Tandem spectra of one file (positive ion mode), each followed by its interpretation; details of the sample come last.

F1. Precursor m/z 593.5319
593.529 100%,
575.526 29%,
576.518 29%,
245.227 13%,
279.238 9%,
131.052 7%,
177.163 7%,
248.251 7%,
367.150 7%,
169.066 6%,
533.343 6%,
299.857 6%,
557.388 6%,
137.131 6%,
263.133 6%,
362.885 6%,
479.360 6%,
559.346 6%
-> Not annotated. Observed at 314 s.

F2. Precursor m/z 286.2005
286.201 100% [C15H28NO4+ precursor],
85.028 21% [C4H5O2+],
227.127 12% [C12H19O4+],
228.128 2%,
98.104 2%,
252.043 2%,
244.191 1% [C13H26NO3+],
174.913 1%,
185.140 1%,
228.158 1% [C12H22NO3+],
90.972 1%,
153.030 1%,
263.005 1%,
97.103 1%,
213.852 1%,
244.992 1%,
256.061 1%,
283.088 1%
-> The ion is C15H28NO4+. Class: Fatty Acyls. Confidence 0.97. Observed at 171 s.

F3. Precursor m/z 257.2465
257.249 100% [C16H33O2+ precursor],
103.074 49% [C5H11O2+],
89.059 37%,
95.085 27% [C7H11+],
145.124 21%,
97.101 18% [C7H13+],
149.138 18%,
115.074 13% [C6H11O2+],
83.087 12% [C6H11+],
177.166 11%,
87.114 11%,
113.099 11%,
237.230 11%,
251.904 10%,
81.067 10%,
185.154 10% [C11H21O2+],
191.153 10%,
97.064 9% [C6H9O+]
-> The ion is C16H33O2+. Confidence 0.99. Observed at 326 s.
Chance of each structure for C16H32O2 [M+H]+: Methyl pentadecanoate, CCCCCCCCCCCCCCC(=O)OC, p=0.30; something else, p=0.70

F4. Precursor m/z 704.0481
644.011 100% [C18H18ClF3NO19+],
645.033 16%,
646.047 6%,
577.879 6%,
422.872 5% [C4HClFO20+],
513.954 5%,
602.022 5%,
603.039 4%,
510.376 4%,
578.941 4%,
644.949 4%,
371.966 3%,
223.062 3%,
636.839 3%,
643.909 3%,
645.457 3%,
629.986 2%,
643.597 2%
-> C19H22ClF3N3O20+ fits the precursor and fragments; [M+H]+ of C19H21ClF3N3O20. Structure not assigned. Observed at 88 s.

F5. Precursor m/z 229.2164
229.214 100% [C14H29O2+ precursor],
85.102 39% [C6H13+],
111.078 23%,
95.086 13% [C7H11+],
89.059 13%,
109.102 10% [C8H13+],
210.144 10%,
163.153 9%,
167.143 9% [C11H19O+],
116.951 8%,
191.179 7%,
103.073 7% [C5H11O2+]
-> C14H29O2+; most likely C14H28O2 as [M+H]+. No structure assigned. Class: Fatty Acyls. Confidence 0.99. Observed at 304 s.

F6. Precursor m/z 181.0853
181.084 100% [C10H13O3+ precursor],
163.073 28% [C10H11O2+],
139.038 14% [C7H7O3+],
158.042 12%,
145.051 10%,
123.077 10%,
136.047 9%,
150.071 8%,
136.089 8%,
125.097 7% [C8H13O+],
153.054 6% [C8H9O3+],
113.026 4%
-> C10H13O3+; most likely C10H12O3 as [M+H]+. No structure assigned. Confidence 0.93. Observed at 205 s.

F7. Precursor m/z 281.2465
97.101 100% [C7H13+],
263.235 93% [C18H31O+],
245.226 75% [C18H29+],
111.114 38%,
161.130 38%,
109.099 36%,
123.115 35% [C9H15+],
193.156 33% [C13H21O+],
121.096 27%,
147.115 23% [C11H15+],
151.111 22% [C10H15O+],
179.181 22%,
81.069 21% [C6H9+],
247.233 20%,
133.100 20% [C10H13+],
137.136 20%,
165.129 20%,
181.158 18% [C12H21O+]
-> The ion is C18H33O2+. Confidence 1.00. Observed at 314 s.

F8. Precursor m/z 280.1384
262.128 100% [C11H20NO6+],
118.085 28% [C5H12NO2+],
216.119 22%,
146.082 14% [C6H12NO3+],
217.125 12%,
150.075 11% [C5H12NO4+],
198.107 9%,
244.119 8% [C11H18NO5+],
178.997 6%,
263.132 6%,
161.068 6%,
85.027 5% [C4H5O2+],
110.060 5% [C6H8NO+],
113.021 5%,
130.084 5%,
193.002 5%,
160.096 5% [C7H14NO3+],
228.083 5%
-> C11H22NO7+; most likely C11H21NO7 as [M+H]+. No structure assigned. Class: Carboxylic acids and derivatives. Confidence 0.95. Observed at 19 s.
Chance of each structure for C11H21NO7 [M+H]+: N-(1-Deoxy-1-fructosyl)valine, CC(C)C(NCC1(O)OC(CO)C(O)C1O)C(=O)O, p=0.07; CC(C)C(NC(C=O)C(O)C(O)C(O)CO)C(=O)O, p=0.07; N-(1-deoxy-fructopyranos-1-yl)-valine betaine, CC(C)C(NCC1(O)OCC(O)C(O)C1O)C(=O)O, p=0.04; something else, p=0.82

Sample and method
Organism: Homo sapiens
Instrument: maXis
Title: DrugMetabolism
Tags: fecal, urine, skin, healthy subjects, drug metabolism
